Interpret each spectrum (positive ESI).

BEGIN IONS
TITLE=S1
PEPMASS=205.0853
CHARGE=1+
57.0704 11 C4H9+
81.0700 4 C6H9+
87.0443 19 C4H7O2+
95.0856 2
109.1011 5
121.1013 3
135.1166 2
149.0229 100 C8H5O3+ loss of C4H8
150.0263 4
205.0851 4 precursor
END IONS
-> Ion formula C12H13O3+; adduct and structure open. (p = 1.00). tR 529 s.

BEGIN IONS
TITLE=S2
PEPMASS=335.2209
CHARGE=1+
95.0857 9 C7H11+
105.0701 5 C8H9+
107.0859 6 C8H11+
109.1012 20 C8H13+
121.1012 5 C9H13+
131.0853 34 C10H11+
133.1006 13 C10H13+
143.0855 6 C11H11+
145.1008 18 C11H13+
147.0799 8 C10H11O+
147.1164 23 C11H15+
149.0958 17 C10H13O+
157.1005 11 C12H13+
159.1168 10 C12H15+
163.1117 6 C11H15O+
171.1163 98 C13H15+
172.1198 20
173.1324 5 C13H17+
183.1168 7 C14H15+
189.1266 22 C13H17O+
197.1317 9
201.1636 7 C15H21+
211.1474 10
243.2102 8 C18H27+ loss of C2H4O4
247.1694 6 C16H23O2+ loss of C4H8O2
253.1592 12 C18H21O+ loss of C2H10O3
253.1943 100 C19H25+ loss of CH6O4
254.1978 30
255.1732 9 C18H23O+ loss of C2H8O3
271.2047 47 C19H27O+ loss of CH2O2 + H2O
272.2095 12
281.1893 7 C20H25O+ loss of 3 H2O
299.1646 5
299.1987 26 C20H27O2+ loss of 2 H2O
300.2031 10
317.2096 9 C20H29O3+ loss of H2O
END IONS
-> Ion formula C20H31O4+; adduct and structure open. (p = 1.00). tR 539 s.

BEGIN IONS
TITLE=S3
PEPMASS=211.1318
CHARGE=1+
59.0498 24 C3H7O+
64.9306 4
69.0705 7 C5H9+
81.0700 7 C6H9+
83.0865 5
85.0952 5
87.0438 5 C4H7O2+
89.0601 30
91.0551 6
93.0705 6 C7H9+
95.0854 18 C7H11+
105.0335 53 C7H5O+
109.1013 11 C8H13+
119.0857 7 C9H11+ loss of C3H8O3
123.1167 14 C9H15+ loss of C3H4O3
133.1014 8 C10H13+ loss of C2H6O3
135.1169 6 C10H15+ loss of C2H4O3
148.8111 6
149.0592 100 C9H9O2+ loss of C3H10O
155.0855 11
169.1013 8
175.1113 7 C12H15O+ loss of 2 H2O
195.1229 11
204.2027 7
211.1307 6 precursor
END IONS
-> Likely formula C12H18O3 ([M+H]+, ion C12H19O3+). (p = 0.91). tR 528 s.

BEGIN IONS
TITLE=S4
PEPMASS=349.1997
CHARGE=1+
77.0234 19 C2H5O3+
95.0858 15 C7H11+
107.0854 15 C8H11+
109.1013 11 C8H13+
133.1012 10 C10H13+
147.0804 11 C10H11O+
159.1167 11 C12H15+
163.0756 10 C10H11O2+
187.1118 14 C13H15O+
189.0907 15 C12H13O2+
197.1330 12 C15H17+
203.1058 40 C13H15O2+
209.1327 18
211.1479 17 C16H19+
215.1432 11 C15H19O+
225.1620 16
239.1796 16 C18H23+
241.1951 13 C18H25+
251.1785 40 C19H23+ loss of CH6O5
253.1584 14 C18H21O+ loss of C2H8O4
257.1899 19 C18H25O+ loss of C2H4O4
267.1739 49 C19H23O+ loss of CH6O4
268.1781 10
269.1889 57 C19H25O+ loss of CH4O4
285.1833 52 C19H25O2+ loss of CH2O2 + H2O
286.1877 15
287.1975 17
288.2204 10
303.1932 16
306.2303 16
313.1779 25 C20H25O3+ loss of 2 H2O
315.1925 17
331.1888 100 C20H27O4+ loss of H2O
332.1922 35
333.1650 17
349.1963 16 precursor
END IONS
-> Likely formula C20H28O5 ([M+H]+, ion C20H29O5+). (p = 0.94). tR 536 s.

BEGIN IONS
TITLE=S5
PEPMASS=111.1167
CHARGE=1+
52.9316 6
55.0548 34 C4H7+ loss of C4H8
56.9654 9
69.0704 100 C5H9+ loss of C3H6
75.0086 6
79.0182 12
83.0857 8 C6H11+ loss of C2H4
88.0047 9
89.0023 7
90.0259 7
91.0547 9
93.0701 14
END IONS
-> Ion formula C8H15+; adduct and structure open. (p = 1.00). tR 527 s.

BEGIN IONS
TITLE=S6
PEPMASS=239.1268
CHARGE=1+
57.0704 4
59.0497 44 C3H7O+
81.0703 4
89.0599 4
91.0547 4 C7H7+
93.0698 3
95.0857 6 C7H11+
97.0654 3
103.0753 20 C5H11O2+
105.0335 100 C7H5O+
109.1016 3
114.9903 3
123.0803 4 C8H11O+
123.1164 3
133.1013 3
147.1165 5 C11H15+ loss of C2H4O4
149.0226 6
159.1166 3
163.0749 78 C10H11O2+ loss of C3H8O2
175.1477 7
203.1783 3
221.1545 3
END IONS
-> Likely formula C13H18O4 ([M+H]+, ion C13H19O4+). (p = 0.97). tR 538 s.
Possible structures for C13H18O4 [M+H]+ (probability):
- 0.14 2-[2-(2-methoxyethoxy)ethoxy]-1-phenylethanone, COCCOCCOCC(=O)c1ccccc1
- 0.09 1-(2-hydroxypropoxy)propan-2-yl benzoate, CC(O)COCC(C)OC(=O)c1ccccc1
- 0.77 something else

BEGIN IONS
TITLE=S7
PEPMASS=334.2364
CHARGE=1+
95.0857 9 C7H11+
107.0856 6 C8H11+
109.1012 16 C8H13+
119.0855 4 C9H11+
121.1011 5 C9H13+
131.0853 25 C10H11+
133.1008 7 C10H13+
135.1163 5 C10H15+
143.0852 5 C11H11+
145.1008 15 C11H13+
147.1164 26 C11H15+
149.0956 9 C10H13O+
157.1007 10 C12H13+
159.1165 7 C12H15+
163.1115 7 C11H15O+
165.0907 5 C10H13O2+
171.1163 100 C13H15+
172.1197 9
173.1322 4 C13H17+
175.1115 5 C12H15O+
183.1165 8 C14H15+
189.1268 19 C13H17O+
197.1321 7
211.1474 7
253.1594 11 C18H21O+ loss of C2H11NO2
253.1943 97 C19H25+ loss of CH7NO3
254.1979 14
269.1893 15 C19H25O+ loss of CH7NO2
270.1927 5
271.2047 45 C19H27O+ loss of CH5NO2
272.2074 6
281.1893 6 C20H25O+ loss of 2 H2O + NH3
287.1997 11 C19H27O2+ loss of CH5NO
299.1989 29 C20H27O2+ loss of H2O + NH3
315.1939 5
317.2091 7 C20H29O3+ loss of NH3
END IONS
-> Ion formula C20H32NO3+; adduct and structure open. (p = 1.00). tR 540 s.

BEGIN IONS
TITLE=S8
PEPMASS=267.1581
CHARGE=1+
57.0704 4
59.0497 3
67.0547 9 C5H7+
71.0498 9 C4H7O+
81.0702 5 C6H9+
83.0494 3
85.0652 11 C5H9O+
93.0702 4
95.0856 3
98.9844 22
101.0597 3
105.0702 4
107.0495 9 C7H7O+
107.0856 2
109.1015 11 C8H13+
119.0853 3
121.0645 15 C8H9O+
121.1014 4
123.0797 3
127.1115 80 C8H15O+
128.1152 3
145.1009 3
147.1166 2
149.0598 12 C9H9O2+
151.0757 2
167.0697 100 C9H11O3+
168.0740 8
183.0783 2
203.0826 3
207.1174 7
209.1319 4
221.1535 3
225.1265 15
231.1380 8 C15H19O2+ loss of 2 H2O
239.1431 3
249.1457 2
END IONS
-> Ion formula C15H23O4+; adduct and structure open. (p = 1.00). tR 532 s.

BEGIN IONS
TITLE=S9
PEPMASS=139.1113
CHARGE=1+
55.0547 5 C4H7+ loss of C5H8O
56.9654 75
67.0546 5 C5H7+ loss of C4H8O
69.0340 7 C4H5O+ loss of C5H10
69.0704 41 C5H9+ loss of C4H6O
79.0547 22 C6H7+ loss of C3H8O
81.0702 29 C6H9+ loss of C3H6O
83.0494 81 C5H7O+ loss of C4H8
91.0542 6 C7H7+ loss of C2H8O
93.0702 62 C7H9+ loss of C2H6O
95.0858 34 C7H11+ loss of C2H4O
97.0651 32 C6H9O+ loss of C3H6
98.9613 6
98.9844 28
111.0813 8 C7H11O+ loss of C2H4
116.9718 11
121.0650 9
121.1013 57 C9H13+ loss of H2O
122.0600 7
139.1112 100 precursor
END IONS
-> Ion formula C9H15O+; adduct and structure open. (p = 1.00). tR 524 s.

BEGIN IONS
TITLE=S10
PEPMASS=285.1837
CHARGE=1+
56.8989 4
75.0035 5
81.0703 7 C6H9+
85.0653 12 C5H9O+
95.0858 24 C7H11+
98.9843 11
109.1011 8 C8H13+
114.0914 9
117.0704 10 C9H9+
117.9811 5
123.1169 7 C9H15+
131.0852 70 C10H11+
133.1012 49 C10H13+
143.0850 10 C11H11+
147.0802 15 C10H11O+
147.1168 10 C11H15+
157.1010 13 C12H13+
159.1167 8 C12H15+
163.0754 13 C10H11O2+
175.1474 7 C13H19+
183.1156 20 C14H15+
187.1119 7 C13H15O+ loss of C6H10O
197.1325 27 C15H17+ loss of C4H8O2
203.1776 6
207.1178 6
213.1275 25 C15H17O+ loss of C4H8O
221.1525 8 C14H21O2+ loss of C5H4
225.1276 30 C16H17O+ loss of C3H8O
225.1623 7 C17H21+ loss of C2H4O2
227.1417 11 C16H19O+ loss of C3H6O
239.1783 56 C18H23+ loss of CH2O2
255.1736 11 C18H23O+ loss of CH2O
257.1904 7 C18H25O+ loss of CO
267.1739 28 C19H23O+ loss of H2O
285.1840 100 precursor
END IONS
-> Ion formula C19H25O2+; adduct and structure open. (p = 1.00). tR 536 s.

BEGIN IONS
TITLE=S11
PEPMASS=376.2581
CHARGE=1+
57.0703 1 C4H9+
81.0702 1 C6H9+
83.0859 1 C6H11+
89.0597 2
93.0700 1 C7H9+
95.0856 2 C7H11+
107.0856 2 C8H11+
109.1012 2 C8H13+
121.1007 2 C9H13+
125.0957 1 C8H13O+
133.0853 1
135.1163 7 C10H15+
149.1321 1 C11H17+
151.0957 1
153.1268 1 C10H17O+
155.1056 1 C9H15O2+
209.1281 3 C11H17N2O2+
275.1735 1
292.2002 4 C16H26N3O2+ loss of C5H8O
293.1842 8 C16H25N2O3+ loss of C5H9N
294.1872 1
302.1849 11 C17H24N3O2+ loss of C4H10O
303.1878 2
358.2465 3 C21H32N3O2+ loss of H2O
376.2572 100 precursor
END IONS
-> Tentative composition C21H34N3O3+. (p = 0.79). tR 540 s.
Possible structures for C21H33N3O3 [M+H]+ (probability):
- 0.29 CC(C)(C)C(=O)Nc1cc(NC(=O)C(C)(C)C)cc(NC(=O)C(C)(C)C)c1
- 0.03 16-[(aminocarbonyl)hydrazono]stachan-18-oic acid, CC12CCC3C(CCC4C(C)(C(=O)O)CCCC34C)(CC1=NNC(N)=O)C2
- 0.68 something else

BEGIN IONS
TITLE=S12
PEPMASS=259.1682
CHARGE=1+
89.0002 12
123.0798 13 C8H11O+
129.0699 19 C10H9+
131.8756 14
133.1012 26 C10H13+
143.0856 22 C11H11+
147.0800 16 C10H11O+
157.1010 21 C12H13+
171.1169 24 C13H15+ loss of C4H8O2
173.1336 18
181.1010 62 C14H13+ loss of C3H10O2
185.1324 18 C14H17+ loss of C3H6O2
199.1116 88 C14H15O+ loss of C3H8O
199.1482 22 C15H19+ loss of C2H4O2
213.1287 17
213.1636 72 C16H21+ loss of CH2O2
241.1575 100 C17H21O+ loss of H2O
259.1690 80 precursor
END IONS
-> Ion formula C17H23O2+; adduct and structure open. (p = 1.00). tR 545 s.

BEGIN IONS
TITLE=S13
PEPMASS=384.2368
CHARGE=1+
81.0704 6 C6H9+
93.0699 9 C7H9+
95.0857 12 C7H11+
107.0856 52 C8H11+
108.0888 4
109.1013 5 C8H13+
121.1012 16 C9H13+
123.0800 4 C8H11O+
123.1167 10 C9H15+
133.1008 4 C10H13+
147.1168 5 C11H15+
149.0955 26 C10H13O+
159.1161 6 C12H15+
163.1113 10 C11H15O+
167.1061 100 C10H15O2+
168.1103 6
181.1212 4 C11H17O2+
189.0911 4 C12H13O2+
201.1640 4 C15H21+
215.1431 16
219.1373 9 C14H19O2+
239.1786 4 C18H23+
243.1747 9 C17H23O+
253.1947 11 C19H25+
257.1895 16 C18H25O+
261.1478 5
271.2048 14 C19H27O+
275.1994 5 C18H27O2+
285.1841 34 C19H25O2+ loss of CH9NO4
286.1868 6
303.1941 43 C19H27O3+ loss of CH7NO3
304.2000 6
313.1793 6 C20H25O3+ loss of H9NO3
321.2051 6 C19H29O4+ loss of CH5NO2
331.1889 21 C20H27O4+ loss of 2 H2O + NH3
349.1968 5
END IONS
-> Likely formula C20H30O6 ([M+NH4]+, ion C20H34NO6+). Class: Prenol lipids. (p = 0.94). tR 525 s.

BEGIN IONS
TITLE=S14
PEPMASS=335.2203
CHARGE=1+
95.0858 21 C7H11+
107.0855 21 C8H11+
109.1015 26 C8H13+
123.1165 16 C9H15+
131.0855 15 C10H11+
133.1012 16 C10H13+
135.1168 13 C10H15+
145.1009 28 C11H13+
147.0801 16 C10H11O+
147.1165 15 C11H15+
149.0954 20 C10H13O+
159.1166 17 C12H15+
173.1327 16 C13H17+
185.0958 19
188.0789 16
189.0811 14
193.1225 13 C12H17O2+
197.1325 16
199.1479 13 C15H19+
201.1631 73 C15H21+
229.1587 15 C16H21O+
237.1633 15 C18H21+ loss of C2H10O4
253.1586 15 C18H21O+ loss of C2H10O3
253.1945 55 C19H25+ loss of CH6O4
255.1740 37 C18H23O+ loss of C2H8O3
270.1932 18
271.1689 52 C18H23O2+ loss of C2H8O2
271.2054 100 C19H27O+ loss of CH2O2 + H2O
272.2088 18
289.1793 24 C18H25O3+ loss of C2H6O
289.2150 21 C19H29O2+ loss of CH2O2
299.1998 20 C20H27O2+ loss of 2 H2O
316.1991 16
317.1671 30
317.2098 70 C20H29O3+ loss of H2O
335.2177 29 precursor
END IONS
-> Ion formula C20H31O4+; adduct and structure open. (p = 1.00). tR 529 s.

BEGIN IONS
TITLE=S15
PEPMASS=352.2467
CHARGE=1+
93.0700 9 C7H9+
95.0857 30 C7H11+
107.0856 16 C8H11+
109.1012 14 C8H13+
113.0961 12 C7H13O+
117.0698 20 C9H9+
133.1007 27 C10H13+
147.0802 10 C10H11O+
147.1162 10 C11H15+
149.0965 14 C10H13O+
155.0843 14 C12H11+
159.1163 55 C12H15+
167.1061 13 C10H15O2+
171.1163 19 C13H15+
173.1321 19 C13H17+
175.1112 18 C12H15O+
183.1165 12 C14H15+
185.1323 9 C14H17+
197.1316 33
199.1479 12
201.1629 34 C15H21+
211.1474 72
213.1635 13
243.2105 11 C18H27+
253.1942 100 C19H25+ loss of CH9NO4
254.1978 19
263.1795 13 C20H23+ loss of H11NO4
269.1888 10 C19H25O+ loss of CH9NO3
271.1696 9 C18H23O2+ loss of C2H11NO2
271.2044 70 C19H27O+ loss of CH7NO3
281.1902 11 C20H25O+ loss of H9NO3
287.2002 15 C19H27O2+ loss of CH7NO2
289.1798 16 C18H25O3+ loss of C2H9NO
299.1994 27 C20H27O2+ loss of 2 H2O + NH3
317.2097 24 C20H29O3+ loss of H2O + NH3
333.2042 12
END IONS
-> Likely formula C20H30O4 ([M+NH4]+, ion C20H34NO4+). (p = 0.96). tR 536 s.

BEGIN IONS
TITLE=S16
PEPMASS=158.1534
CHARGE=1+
57.0340 1
57.0703 3 C4H9+
59.0494 1
67.0543 1
76.9334 1
95.0856 4 C7H11+ loss of C2H9NO
96.9609 1
102.0914 28 C5H12NO+ loss of C4H8
114.9713 1
116.1067 1
117.0697 1
117.9594 6
128.9502 1
131.0851 1
141.0182 1
158.1534 100 precursor
END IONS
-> Likely formula C9H19NO ([M+H]+, ion C9H20NO+). (p = 0.94). tR 530 s.

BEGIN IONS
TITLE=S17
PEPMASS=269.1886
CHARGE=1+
59.0496 7 C3H7O+
81.0703 22 C6H9+
85.0651 20 C5H9O+
95.0857 11 C7H11+
107.0857 9 C8H11+
131.0851 38 C10H11+
133.1012 7 C10H13+
143.0856 9 C11H11+
145.0639 9 C10H9O+
145.1007 7 C11H13+
147.0799 27 C10H11O+
155.0851 9 C12H11+
157.1006 42 C12H13+
159.1168 7 C12H15+
163.1117 6 C11H15O+
167.0852 8 C13H11+
169.1007 32 C13H13+
171.1162 21 C13H15+ loss of C6H10O
181.1007 10 C14H13+ loss of C5H12O
183.1165 18 C14H15+ loss of C5H10O
187.7886 5
195.1156 52 C15H15+ loss of C4H10O
196.1210 7
197.1327 6 C15H17+ loss of C4H8O
199.1117 5 C14H15O+ loss of C5H10
199.1483 9 C15H19+ loss of C4H6O
209.1318 74 C16H17+ loss of C3H8O
211.1478 49 C16H19+ loss of C3H6O
213.1266 9 C15H17O+ loss of C4H8
223.1477 16 C17H19+ loss of C2H6O
225.1621 6
227.1420 9 C16H19O+ loss of C3H6
227.1794 7 C17H23+ loss of C2H2O
235.1673 6
251.1793 52 C19H23+ loss of H2O
269.1891 100 precursor
END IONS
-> Ion formula C19H25O+; adduct and structure open. (p = 1.00). tR 543 s.

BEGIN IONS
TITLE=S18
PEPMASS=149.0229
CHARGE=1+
59.0498 5
65.0391 2 C5H5+ loss of C3O3
73.0652 11
87.0441 1
93.0335 1 C6H5O+ loss of C2O2
105.0333 1 C7H5O+ loss of CO2
111.0438 1
121.0281 15 C7H5O2+ loss of CO
122.0311 1
149.0228 100 precursor
END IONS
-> Ion formula C8H5O3+; adduct and structure open. (p = 1.00). tR 530 s.

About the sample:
Listed for the study as a whole: Bacteria, Fungi
Acquired on: Q Exactive Plus
Preparation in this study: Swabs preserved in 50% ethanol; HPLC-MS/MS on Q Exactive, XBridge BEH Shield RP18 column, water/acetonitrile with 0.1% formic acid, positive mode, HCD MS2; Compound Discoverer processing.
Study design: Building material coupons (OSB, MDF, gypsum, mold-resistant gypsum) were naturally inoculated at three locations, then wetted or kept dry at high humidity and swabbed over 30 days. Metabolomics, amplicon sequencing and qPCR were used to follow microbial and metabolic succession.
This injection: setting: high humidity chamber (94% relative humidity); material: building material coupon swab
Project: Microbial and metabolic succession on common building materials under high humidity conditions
